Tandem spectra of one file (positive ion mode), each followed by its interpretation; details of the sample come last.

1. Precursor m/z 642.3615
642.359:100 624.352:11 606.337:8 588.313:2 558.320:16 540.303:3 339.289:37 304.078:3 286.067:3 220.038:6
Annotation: Level 4: C38H45F2N5O2 | [M+H]+. RT 1.5 min.
Assigned peaks: m/z 642.359 precursor; m/z 624.352 C38H44F2N5O+ (loss of H2O); m/z 606.337 C38H42F2N5+ (loss of 2 H2O); m/z 588.313 C34H40F2N5O2+ (loss of C4H6); m/z 339.289 C19H36FN4+; m/z 304.078 C19H11FNO2+

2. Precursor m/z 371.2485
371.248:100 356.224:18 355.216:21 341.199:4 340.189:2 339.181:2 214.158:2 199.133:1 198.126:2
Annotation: The ion is C26H31N2+. RT 1.6 min.
Assigned peaks: m/z 371.248 precursor; m/z 356.224 C25H28N2+•; m/z 355.216 C25H27N2+ (loss of CH4); m/z 341.199 C24H25N2+ (loss of C2H6); m/z 214.158 C15H20N+; m/z 198.126 C14H16N+

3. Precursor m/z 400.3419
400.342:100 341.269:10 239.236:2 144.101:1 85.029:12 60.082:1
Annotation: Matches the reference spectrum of CAR 16:0: C23H46NO4, ion [M]+. RT 1.6 min.
Assigned peaks: m/z 400.342 precursor; m/z 341.269 C20H37O4+ (loss of C3H9N); m/z 239.236 C16H31O+; m/z 144.101 C7H14NO2+; m/z 85.029 C4H5O2+

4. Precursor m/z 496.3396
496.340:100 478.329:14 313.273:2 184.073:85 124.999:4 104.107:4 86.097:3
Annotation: [M+H]+ of LPC 16:0, C24H50NO7P (rule-based lipid annotation). RT 1.6 min.
Assigned peaks: m/z 496.340 precursor; m/z 478.329 C24H49NO6P+ (loss of H2O); m/z 184.073 C5H15NO4P+; m/z 124.999 C2H6O4P+; m/z 104.107 C5H14NO+

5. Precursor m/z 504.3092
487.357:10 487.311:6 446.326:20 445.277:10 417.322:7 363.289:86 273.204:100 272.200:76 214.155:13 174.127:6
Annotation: [M+H]+ of LPE 20:3, C25H46NO7P (rule-based lipid annotation). RT 1.6 min.
Assigned peaks: m/z 363.289 C23H39O3+; m/z 273.204 C15H29O4+; m/z 272.200 C18H26NO+; m/z 174.127 C12H16N+

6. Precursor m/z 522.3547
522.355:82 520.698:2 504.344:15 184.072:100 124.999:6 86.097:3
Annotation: The ion is C26H53NO7P+. RT 1.6 min.
Assigned peaks: m/z 522.355 precursor; m/z 504.344 C26H51NO6P+ (loss of H2O); m/z 184.072 C5H15NO4P+; m/z 124.999 C2H6O4P+

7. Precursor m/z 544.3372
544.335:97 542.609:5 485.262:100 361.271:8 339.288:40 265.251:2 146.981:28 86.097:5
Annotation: Ion C26H52NNaO7P+, likely [M+Na]+ of C26H52NO7P; structure open. Class: Glycerophospholipids. RT 1.7 min.
Assigned peaks: m/z 544.335 precursor; m/z 485.262 C23H43NaO7P+ (loss of C3H9N); m/z 146.981 C2H5NaO4P+; m/z 86.097 C5H12N+

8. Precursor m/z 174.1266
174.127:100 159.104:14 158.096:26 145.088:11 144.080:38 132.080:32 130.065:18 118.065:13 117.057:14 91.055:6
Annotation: The ion is C12H16N+. RT 1.7 min.
Assigned peaks: m/z 174.127 precursor; m/z 159.104 C11H13N+•; m/z 158.096 C11H12N+ (loss of CH4); m/z 145.088 C10H11N+•; m/z 144.080 C10H10N+ (loss of C2H6); m/z 132.080 C9H10N+ (loss of C3H6); m/z 130.065 C9H8N+ (loss of C3H8); m/z 118.065 C8H8N+ (loss of C4H8); m/z 117.057 C8H7N+•; m/z 91.055 C7H7+ (loss of C5H9N)

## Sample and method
Sample origin: Aedes albopictus
Sample metadata: material: eggs; time: 11 days post-oviposition; treatment: long day photoperiod (16h light:8h dark), non-diapause; method: QTOF positive mode
Data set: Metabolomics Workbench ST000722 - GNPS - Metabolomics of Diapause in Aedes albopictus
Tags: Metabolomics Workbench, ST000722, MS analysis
